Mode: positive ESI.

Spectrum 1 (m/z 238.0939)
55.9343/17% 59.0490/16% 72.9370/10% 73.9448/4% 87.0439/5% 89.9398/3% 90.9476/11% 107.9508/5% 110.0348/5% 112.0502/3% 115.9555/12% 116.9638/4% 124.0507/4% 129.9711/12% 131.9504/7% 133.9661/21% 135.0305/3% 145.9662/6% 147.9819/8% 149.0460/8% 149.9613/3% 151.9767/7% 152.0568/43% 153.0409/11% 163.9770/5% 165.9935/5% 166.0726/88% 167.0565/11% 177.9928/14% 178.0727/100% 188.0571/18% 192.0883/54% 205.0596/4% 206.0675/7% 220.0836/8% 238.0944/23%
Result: Ion C9H12N5O3+, likely [M+H]+ of C9H11N5O3; structure open. Estimated probability 0.94. Elutes at 1.5 min.
Annotated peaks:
- m/z 238.0944 precursor
- m/z 220.0836 C9H10N5O2+ (loss of H2O)
- m/z 206.0675 C8H8N5O2+ (loss of CH4O)
- m/z 192.0883 C8H10N5O+ (loss of CH2O2)
- m/z 188.0571 C8H6N5O+ (loss of CH6O2)
- m/z 178.0727 C7H8N5O+ (loss of C2H4O2)
- m/z 167.0565 C6H7N4O2+ (loss of C3H5NO)
- m/z 166.0726 C6H8N5O+ (loss of C3H4O2)
- m/z 153.0409 C5H5N4O2+ (loss of C4H7NO)
- m/z 152.0568 C5H6N5O+ (loss of C4H6O2)
- m/z 149.0460 C6H5N4O+ (loss of C3H7NO2)
- m/z 110.0348 C4H4N3O+
- m/z 87.0439 C4H7O2+
- m/z 59.0490 C3H7O+

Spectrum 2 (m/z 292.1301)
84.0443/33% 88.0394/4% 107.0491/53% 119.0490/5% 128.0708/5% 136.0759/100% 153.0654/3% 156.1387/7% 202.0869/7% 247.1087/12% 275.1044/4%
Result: The ion is C14H18N3O4+. Estimated probability 1.00. Elutes at 1.5 min.
Annotated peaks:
- m/z 202.0869 C12H12NO2+ (loss of C2H6N2O2)
- m/z 136.0759 C8H10NO+
- m/z 128.0708 C6H10NO2+
- m/z 119.0490 C8H7O+
- m/z 107.0491 C7H7O+
- m/z 84.0443 C4H6NO+
Possible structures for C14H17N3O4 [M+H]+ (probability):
- NC(=O)CCC1NC(=O)C(Cc2ccc(O)cc2)NC1=O (in silico) (12%)
- not listed (88%)

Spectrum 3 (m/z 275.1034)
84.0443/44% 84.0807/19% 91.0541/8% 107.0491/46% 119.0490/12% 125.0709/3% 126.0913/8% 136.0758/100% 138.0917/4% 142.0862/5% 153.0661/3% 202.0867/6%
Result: Ion formula probably C14H15N2O4+. Estimated probability 0.81. Elutes at 1.6 min.
Annotated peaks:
- m/z 202.0867 C12H12NO2+ (loss of C2H3NO2)
- m/z 136.0758 C8H10NO+
- m/z 119.0490 C8H7O+
- m/z 107.0491 C7H7O+
- m/z 91.0541 C7H7+
- m/z 84.0807 C5H10N+
- m/z 84.0443 C4H6NO+

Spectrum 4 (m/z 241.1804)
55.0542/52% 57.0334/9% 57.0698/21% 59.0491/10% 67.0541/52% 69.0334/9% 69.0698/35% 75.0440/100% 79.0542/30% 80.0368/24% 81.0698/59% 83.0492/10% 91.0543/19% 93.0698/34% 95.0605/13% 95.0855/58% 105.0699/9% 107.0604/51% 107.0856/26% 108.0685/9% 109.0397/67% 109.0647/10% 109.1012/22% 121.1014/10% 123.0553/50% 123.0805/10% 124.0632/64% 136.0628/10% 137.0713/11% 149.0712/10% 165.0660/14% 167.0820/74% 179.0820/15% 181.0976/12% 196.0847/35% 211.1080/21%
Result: The ion is C14H25O3+. Estimated probability 0.94. Elutes at 1.6 min.
Annotated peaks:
- m/z 123.0805 C8H11O+
- m/z 121.1014 C9H13+
- m/z 109.1012 C8H13+
- m/z 109.0647 C7H9O+
- m/z 107.0856 C8H11+
- m/z 105.0699 C8H9+
- m/z 95.0855 C7H11+
- m/z 93.0698 C7H9+
- m/z 91.0543 C7H7+
- m/z 83.0492 C5H7O+
- m/z 81.0698 C6H9+
- m/z 79.0542 C6H7+
- m/z 75.0440 C3H7O2+
- m/z 69.0698 C5H9+
- m/z 69.0334 C4H5O+
- m/z 67.0541 C5H7+
- m/z 59.0491 C3H7O+
- m/z 57.0698 C4H9+
- m/z 57.0334 C3H5O+
- m/z 55.0542 C4H7+

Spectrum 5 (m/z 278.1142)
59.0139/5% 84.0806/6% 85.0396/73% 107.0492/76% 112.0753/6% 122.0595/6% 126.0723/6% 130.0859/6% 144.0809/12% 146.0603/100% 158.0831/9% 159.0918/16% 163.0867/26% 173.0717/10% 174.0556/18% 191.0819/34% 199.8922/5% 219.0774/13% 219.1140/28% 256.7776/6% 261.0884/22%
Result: Ion C13H16N3O4+, likely [M+H]+ of C13H15N3O4; structure open. Likely class: Carboxylic acids and derivatives. Estimated probability 0.79. Elutes at 1.6 min.
Annotated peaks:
- m/z 191.0819 C10H11N2O2+ (loss of C3H5NO2)
- m/z 174.0556 C10H8NO2+
- m/z 173.0717 C10H9N2O+
- m/z 163.0867 C9H11N2O+
- m/z 159.0918 C10H11N2+
- m/z 146.0603 C9H8NO+
- m/z 144.0809 C10H10N+
- m/z 130.0859 C6H12NO2+
- m/z 122.0595 C7H8NO+
- m/z 112.0753 C6H10NO+
- m/z 107.0492 C7H7O+
- m/z 85.0396 C3H5N2O+
- m/z 84.0806 C5H10N+
Possible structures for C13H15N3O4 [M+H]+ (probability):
- NC(=O)CC1NC(=O)C(Cc2ccc(O)cc2)NC1=O (in silico) (18%)
- not listed (82%)

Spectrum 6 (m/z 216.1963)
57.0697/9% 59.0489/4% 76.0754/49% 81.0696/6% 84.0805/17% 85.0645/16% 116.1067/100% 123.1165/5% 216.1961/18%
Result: Level 3: related to the [M+H]+ ion of 4-Hydroxy-1-(2-hydroxyethyl)-2,2,6,6-tetramethylpiperidine, CC1(C)CC(O)CC(C)(C)N1CCO, with +CH2 (+14.0157 Da). Likely C12H25NO2, observed as [M+H]+. Probably one more CH2 (methylated form or homolog); the site is not known. The scaffold is a hypothesis. Elutes at 1.6 min.
Annotated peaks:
- m/z 216.1961 precursor
- m/z 123.1165 C9H15+ (loss of C3H11NO2)
- m/z 116.1067 C6H14NO+
- m/z 85.0645 C5H9O+
- m/z 84.0805 C5H10N+
- m/z 81.0696 C6H9+
- m/z 76.0754 C3H10NO+
- m/z 59.0489 C3H7O+
- m/z 57.0697 C4H9+

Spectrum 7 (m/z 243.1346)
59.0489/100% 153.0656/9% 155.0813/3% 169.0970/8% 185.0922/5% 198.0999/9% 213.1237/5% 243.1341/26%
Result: Ion C11H19N2O4+, likely [M+H]+ of C11H18N2O4; structure open. Estimated probability 0.88. Elutes at 1.7 min.
Annotated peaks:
- m/z 243.1341 precursor
- m/z 213.1237 C10H17N2O3+ (loss of CH2O)
- m/z 185.0922 C8H13N2O3+ (loss of C3H6O)
- m/z 169.0970 C8H13N2O2+ (loss of C3H6O2)
- m/z 153.0656 C7H9N2O2+ (loss of C4H10O2)
- m/z 59.0489 C3H7O+

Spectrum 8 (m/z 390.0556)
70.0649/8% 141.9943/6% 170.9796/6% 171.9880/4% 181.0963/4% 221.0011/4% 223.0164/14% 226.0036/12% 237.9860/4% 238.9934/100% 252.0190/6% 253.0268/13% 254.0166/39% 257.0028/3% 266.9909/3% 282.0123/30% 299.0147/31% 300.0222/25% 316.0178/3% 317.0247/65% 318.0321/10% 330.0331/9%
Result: Not annotated. Elutes at 1.7 min.

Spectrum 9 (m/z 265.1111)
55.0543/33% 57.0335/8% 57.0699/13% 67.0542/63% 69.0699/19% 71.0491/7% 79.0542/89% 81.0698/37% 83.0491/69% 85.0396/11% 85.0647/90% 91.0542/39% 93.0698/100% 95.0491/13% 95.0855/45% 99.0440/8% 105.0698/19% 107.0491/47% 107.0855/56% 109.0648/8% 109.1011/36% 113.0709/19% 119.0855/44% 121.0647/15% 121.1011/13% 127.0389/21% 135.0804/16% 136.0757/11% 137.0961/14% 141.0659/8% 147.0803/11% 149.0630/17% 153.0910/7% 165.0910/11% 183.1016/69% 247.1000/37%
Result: Ion formula probably C11H21O5S+. Estimated probability 0.82. Elutes at 1.7 min.
Annotated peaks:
- m/z 247.1000 C11H19O4S+ (loss of H2O)
- m/z 183.1016 C10H15O3+ (loss of CH6O2S)
- m/z 165.0910 C10H13O2+
- m/z 153.0910 C9H13O2+
- m/z 149.0630 C6H13O2S+
- m/z 147.0803 C10H11O+
- m/z 137.0961 C9H13O+
- m/z 135.0804 C9H11O+
- m/z 127.0389 C6H7O3+
- m/z 121.1011 C9H13+
- m/z 121.0647 C8H9O+
- m/z 119.0855 C9H11+
- m/z 109.1011 C8H13+
- m/z 109.0648 C7H9O+
- m/z 107.0855 C8H11+
- m/z 107.0491 C7H7O+
- m/z 105.0698 C8H9+
- m/z 99.0440 C5H7O2+
- m/z 95.0855 C7H11+
- m/z 95.0491 C6H7O+
- m/z 93.0698 C7H9+
- m/z 91.0542 C7H7+
- m/z 85.0647 C5H9O+
- m/z 83.0491 C5H7O+
- m/z 81.0698 C6H9+
- m/z 79.0542 C6H7+
- m/z 71.0491 C4H7O+
- m/z 69.0699 C5H9+
- m/z 67.0542 C5H7+
- m/z 57.0699 C4H9+
- m/z 57.0335 C3H5O+
- m/z 55.0543 C4H7+

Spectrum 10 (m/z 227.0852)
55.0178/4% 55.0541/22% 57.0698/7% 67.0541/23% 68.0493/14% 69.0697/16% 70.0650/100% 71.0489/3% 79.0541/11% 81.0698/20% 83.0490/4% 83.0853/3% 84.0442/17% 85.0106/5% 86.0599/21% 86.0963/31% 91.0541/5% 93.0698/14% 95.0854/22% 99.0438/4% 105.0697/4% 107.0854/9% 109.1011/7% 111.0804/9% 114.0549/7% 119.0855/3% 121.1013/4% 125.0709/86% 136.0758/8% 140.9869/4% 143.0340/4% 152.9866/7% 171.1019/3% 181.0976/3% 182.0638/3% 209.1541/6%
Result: The ion is C10H15N2O2S+. Another ion of the same compound would help confirm this. Estimated probability 0.98. Elutes at 1.7 min.
Annotated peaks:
- m/z 136.0758 C8H10NO+ (loss of C2H5NOS)
- m/z 125.0709 C6H9N2O+
- m/z 121.1013 C9H13+
- m/z 114.0549 C5H8NO2+
- m/z 111.0804 C7H11O+
- m/z 109.1011 C8H13+
- m/z 107.0854 C8H11+
- m/z 95.0854 C7H11+
- m/z 93.0698 C7H9+
- m/z 91.0541 C7H7+
- m/z 86.0963 C5H12N+
- m/z 86.0599 C4H8NO+
- m/z 85.0106 C4H5S+
- m/z 84.0442 C4H6NO+
- m/z 83.0490 C5H7O+
- m/z 81.0698 C6H9+
- m/z 79.0541 C6H7+
- m/z 70.0650 C4H8N+
- m/z 69.0697 C5H9+
- m/z 68.0493 C4H6N+
- m/z 67.0541 C5H7+
- m/z 57.0698 C4H9+
- m/z 55.0541 C4H7+
- m/z 55.0178 C3H3O+

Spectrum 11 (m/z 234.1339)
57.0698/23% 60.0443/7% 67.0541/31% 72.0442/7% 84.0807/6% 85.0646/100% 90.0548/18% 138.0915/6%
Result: The ion is C10H20NO5+. Estimated probability 1.00. Elutes at 1.7 min.
Annotated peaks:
- m/z 138.0915 C8H12NO+ (loss of C2H8O4)
- m/z 90.0548 C3H8NO2+
- m/z 85.0646 C5H9O+
- m/z 84.0807 C5H10N+
- m/z 72.0442 C3H6NO+
- m/z 67.0541 C5H7+
- m/z 60.0443 C2H6NO+
- m/z 57.0698 C4H9+

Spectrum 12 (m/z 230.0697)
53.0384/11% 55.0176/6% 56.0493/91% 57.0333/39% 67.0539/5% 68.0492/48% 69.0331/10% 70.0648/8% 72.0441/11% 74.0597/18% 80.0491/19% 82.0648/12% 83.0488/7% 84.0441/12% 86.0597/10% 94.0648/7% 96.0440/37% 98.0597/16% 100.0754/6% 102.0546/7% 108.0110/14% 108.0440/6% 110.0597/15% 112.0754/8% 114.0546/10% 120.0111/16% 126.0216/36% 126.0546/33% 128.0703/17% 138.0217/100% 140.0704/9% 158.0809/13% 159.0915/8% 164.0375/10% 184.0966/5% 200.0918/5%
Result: Ion C6H16NO6S+, likely [M+H]+ of C6H15NO6S; structure open. Likely class: Organic sulfonic acids and derivatives. Estimated probability 0.94. Elutes at 1.7 min.
Annotated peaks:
- m/z 164.0375 C5H10NO3S+ (loss of CH6O3)
- m/z 138.0217 C3H8NO3S+ (loss of C3H8O3)
- m/z 128.0703 C6H10NO2+
- m/z 126.0546 C6H8NO2+
- m/z 126.0216 C2H8NO3S+
- m/z 120.0111 C3H6NO2S+
- m/z 114.0546 C5H8NO2+
- m/z 112.0754 C6H10NO+
- m/z 110.0597 C6H8NO+
- m/z 108.0440 C6H6NO+
- m/z 108.0110 C2H6NO2S+
- m/z 102.0546 C4H8NO2+
- m/z 100.0754 C5H10NO+
- m/z 98.0597 C5H8NO+
- m/z 96.0440 C5H6NO+
- m/z 94.0648 C6H8N+
- m/z 86.0597 C4H8NO+
- m/z 84.0441 C4H6NO+
- m/z 83.0488 C5H7O+
- m/z 82.0648 C5H8N+
- m/z 80.0491 C5H6N+
- m/z 74.0597 C3H8NO+
- m/z 72.0441 C3H6NO+
- m/z 70.0648 C4H8N+
- m/z 69.0331 C4H5O+
- m/z 68.0492 C4H6N+
- m/z 67.0539 C5H7+
- m/z 57.0333 C3H5O+
- m/z 56.0493 C3H6N+
- m/z 55.0176 C3H3O+
- m/z 53.0384 C4H5+
Possible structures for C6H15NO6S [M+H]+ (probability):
- TES, O=S(=O)(O)CCNC(CO)(CO)CO (21%)
- not listed (79%)

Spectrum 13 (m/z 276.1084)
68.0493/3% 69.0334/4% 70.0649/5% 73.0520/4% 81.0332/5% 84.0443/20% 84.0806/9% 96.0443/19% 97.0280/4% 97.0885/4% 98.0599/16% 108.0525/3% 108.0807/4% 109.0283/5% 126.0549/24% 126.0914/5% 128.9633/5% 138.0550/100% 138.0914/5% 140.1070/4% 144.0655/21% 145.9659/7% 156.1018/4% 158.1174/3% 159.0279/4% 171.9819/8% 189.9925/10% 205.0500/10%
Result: The ion is C11H18NO7+. Likely class: Organooxygen compounds. Estimated probability 1.00. Elutes at 1.7 min.
Annotated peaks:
- m/z 205.0500 C11H9O4+ (loss of H9NO3)
- m/z 156.1018 C8H14NO2+
- m/z 144.0655 C6H10NO3+
- m/z 140.1070 C8H14NO+
- m/z 138.0914 C8H12NO+
- m/z 138.0550 C7H8NO2+
- m/z 126.0914 C7H12NO+
- m/z 126.0549 C6H8NO2+
- m/z 109.0283 C6H5O2+
- m/z 108.0807 C7H10N+
- m/z 98.0599 C5H8NO+
- m/z 97.0280 C5H5O2+
- m/z 96.0443 C5H6NO+
- m/z 84.0806 C5H10N+
- m/z 84.0443 C4H6NO+
- m/z 81.0332 C5H5O+
- m/z 70.0649 C4H8N+

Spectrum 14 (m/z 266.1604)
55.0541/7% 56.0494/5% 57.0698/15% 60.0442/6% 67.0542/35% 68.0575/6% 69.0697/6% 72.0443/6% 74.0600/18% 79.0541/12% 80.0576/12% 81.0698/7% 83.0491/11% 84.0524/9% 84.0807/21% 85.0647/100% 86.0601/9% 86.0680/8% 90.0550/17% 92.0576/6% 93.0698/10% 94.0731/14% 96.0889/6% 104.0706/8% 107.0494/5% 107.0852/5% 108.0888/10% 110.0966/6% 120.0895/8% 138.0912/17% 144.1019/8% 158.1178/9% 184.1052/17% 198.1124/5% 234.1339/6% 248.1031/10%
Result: The ion is C11H24NO6+. Another ion of the same compound would help confirm this. Estimated probability 0.91. Elutes at 1.7 min.
Annotated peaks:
- m/z 234.1339 C10H20NO5+ (loss of CH4O)
- m/z 198.1124 C10H16NO3+ (loss of CH8O3)
- m/z 158.1178 C8H16NO2+
- m/z 144.1019 C7H14NO2+
- m/z 138.0912 C8H12NO+
- m/z 110.0966 C7H12N+
- m/z 107.0852 C8H11+
- m/z 107.0494 C7H7O+
- m/z 104.0706 C4H10NO2+
- m/z 93.0698 C7H9+
- m/z 90.0550 C3H8NO2+
- m/z 86.0601 C4H8NO+
- m/z 85.0647 C5H9O+
- m/z 84.0807 C5H10N+
- m/z 83.0491 C5H7O+
- m/z 81.0698 C6H9+
- m/z 79.0541 C6H7+
- m/z 74.0600 C3H8NO+
- m/z 72.0443 C3H6NO+
- m/z 69.0697 C5H9+
- m/z 67.0542 C5H7+
- m/z 60.0442 C2H6NO+
- m/z 57.0698 C4H9+
- m/z 56.0494 C3H6N+
- m/z 55.0541 C4H7+

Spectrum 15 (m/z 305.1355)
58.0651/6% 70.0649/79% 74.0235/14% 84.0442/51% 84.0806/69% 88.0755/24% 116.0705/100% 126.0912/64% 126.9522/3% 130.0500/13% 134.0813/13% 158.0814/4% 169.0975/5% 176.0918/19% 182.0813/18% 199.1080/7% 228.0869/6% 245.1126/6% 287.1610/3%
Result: Ion C12H21N2O7+, likely [M+H]+ of C12H20N2O7; structure open. Estimated probability 0.95. Elutes at 1.8 min.
Annotated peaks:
- m/z 245.1126 C10H17N2O5+ (loss of C2H4O2)
- m/z 228.0869 C10H14NO5+ (loss of C2H7NO2)
- m/z 199.1080 C9H15N2O3+
- m/z 182.0813 C9H12NO3+
- m/z 176.0918 C7H14NO4+
- m/z 169.0975 C8H13N2O2+
- m/z 134.0813 C5H12NO3+
- m/z 130.0500 C5H8NO3+
- m/z 126.0912 C7H12NO+
- m/z 116.0705 C5H10NO2+
- m/z 88.0755 C4H10NO+
- m/z 84.0806 C5H10N+
- m/z 84.0442 C4H6NO+
- m/z 74.0235 C2H4NO2+
- m/z 70.0649 C4H8N+
- m/z 58.0651 C3H8N+

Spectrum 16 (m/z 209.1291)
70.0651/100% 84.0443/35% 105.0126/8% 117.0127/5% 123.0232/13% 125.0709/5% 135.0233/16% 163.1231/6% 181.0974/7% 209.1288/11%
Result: The ion is C11H17N2O2+. Estimated probability 0.99. Elutes at 1.8 min.
Annotated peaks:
- m/z 209.1288 precursor
- m/z 181.0974 C9H13N2O2+ (loss of C2H4)
- m/z 163.1231 C10H15N2+ (loss of CH2O2)
- m/z 125.0709 C6H9N2O+ (loss of C5H8O)
- m/z 84.0443 C4H6NO+
- m/z 70.0651 C4H8N+

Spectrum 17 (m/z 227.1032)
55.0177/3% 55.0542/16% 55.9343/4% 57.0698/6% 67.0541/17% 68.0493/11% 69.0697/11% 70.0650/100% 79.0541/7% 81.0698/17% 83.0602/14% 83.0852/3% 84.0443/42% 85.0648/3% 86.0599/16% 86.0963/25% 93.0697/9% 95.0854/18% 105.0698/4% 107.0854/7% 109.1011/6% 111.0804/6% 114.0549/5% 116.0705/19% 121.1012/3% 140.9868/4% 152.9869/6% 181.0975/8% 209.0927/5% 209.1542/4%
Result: Ion C10H15N2O4+, likely [M+H]+ of C10H14N2O4; structure open. Estimated probability 0.84. Elutes at 1.9 min.
Annotated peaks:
- m/z 209.0927 C10H13N2O3+ (loss of H2O)
- m/z 181.0975 C9H13N2O2+ (loss of CH2O2)
- m/z 116.0705 C5H10NO2+
- m/z 114.0549 C5H8NO2+
- m/z 111.0804 C7H11O+
- m/z 109.1011 C8H13+
- m/z 107.0854 C8H11+
- m/z 95.0854 C7H11+
- m/z 93.0697 C7H9+
- m/z 86.0963 C5H12N+
- m/z 86.0599 C4H8NO+
- m/z 84.0443 C4H6NO+
- m/z 83.0602 C4H7N2+
- m/z 81.0698 C6H9+
- m/z 79.0541 C6H7+
- m/z 70.0650 C4H8N+
- m/z 69.0697 C5H9+
- m/z 68.0493 C4H6N+
- m/z 67.0541 C5H7+
- m/z 57.0698 C4H9+
- m/z 55.0542 C4H7+
Possible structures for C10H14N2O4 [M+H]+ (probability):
- Cyclo(Pro-Glu), O=C(O)CCC1NC(=O)C2CCCN2C1=O (15%)
- not listed (85%)

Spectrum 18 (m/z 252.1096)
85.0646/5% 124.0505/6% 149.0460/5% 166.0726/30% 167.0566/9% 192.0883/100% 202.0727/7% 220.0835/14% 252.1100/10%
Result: Ion C10H14N5O3+, likely [M+H]+ of C10H13N5O3; structure open. Estimated probability 0.93. Elutes at 1.9 min.
Annotated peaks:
- m/z 252.1100 precursor
- m/z 220.0835 C9H10N5O2+ (loss of CH4O)
- m/z 202.0727 C9H8N5O+ (loss of CH6O2)
- m/z 192.0883 C8H10N5O+ (loss of C2H4O2)
- m/z 167.0566 C6H7N4O2+ (loss of C4H7NO)
- m/z 166.0726 C6H8N5O+ (loss of C4H6O2)
- m/z 149.0460 C6H5N4O+
- m/z 124.0505 C5H6N3O+
- m/z 85.0646 C5H9O+

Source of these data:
Species: Streptomyces coelicolor
Instrument: Orbitrap ID-X
Run details: method: Orbitrap ID-X LC-MS/MS; extract: butanol
Project: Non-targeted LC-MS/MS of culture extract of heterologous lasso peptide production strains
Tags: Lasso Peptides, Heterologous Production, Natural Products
